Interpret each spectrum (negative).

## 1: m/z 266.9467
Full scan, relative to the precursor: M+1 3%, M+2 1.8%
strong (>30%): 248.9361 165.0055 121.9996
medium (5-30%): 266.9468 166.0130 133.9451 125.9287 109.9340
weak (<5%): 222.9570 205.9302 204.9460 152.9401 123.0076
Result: No confident match or formula. Elutes at 475 s. Energy setting: 40.

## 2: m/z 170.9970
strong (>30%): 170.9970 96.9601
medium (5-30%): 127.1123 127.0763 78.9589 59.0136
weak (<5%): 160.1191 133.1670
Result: Composition C3H7O6S-; not identified further. Likely class: Organic sulfuric acids and derivatives. Confidence 0.91. Elutes at 474 s. Energy setting: 40.
Peak formulas, by exact mass: 170.9970 C3H7O6S- (precursor); 96.9601 HO4S-; 59.0136 C2H3O2-

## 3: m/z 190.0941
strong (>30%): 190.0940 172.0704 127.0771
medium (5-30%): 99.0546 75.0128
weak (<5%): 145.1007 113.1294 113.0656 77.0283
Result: No annotation. Elutes at 475 s. Energy setting: 40.

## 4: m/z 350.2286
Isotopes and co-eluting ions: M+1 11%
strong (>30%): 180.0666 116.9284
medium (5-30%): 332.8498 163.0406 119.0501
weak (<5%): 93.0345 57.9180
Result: Not annotated. Elutes at 470 s. Energy setting: 40.

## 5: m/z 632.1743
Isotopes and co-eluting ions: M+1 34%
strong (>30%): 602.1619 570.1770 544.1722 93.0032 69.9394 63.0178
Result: Not annotated. Elutes at 467 s. Energy setting: 40.

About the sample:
Mass spectrometer: Thermo Q Exactive HF-X Orbitrap
Run type: pooled QC
Method: negative ion data-dependent MS/MS
Sample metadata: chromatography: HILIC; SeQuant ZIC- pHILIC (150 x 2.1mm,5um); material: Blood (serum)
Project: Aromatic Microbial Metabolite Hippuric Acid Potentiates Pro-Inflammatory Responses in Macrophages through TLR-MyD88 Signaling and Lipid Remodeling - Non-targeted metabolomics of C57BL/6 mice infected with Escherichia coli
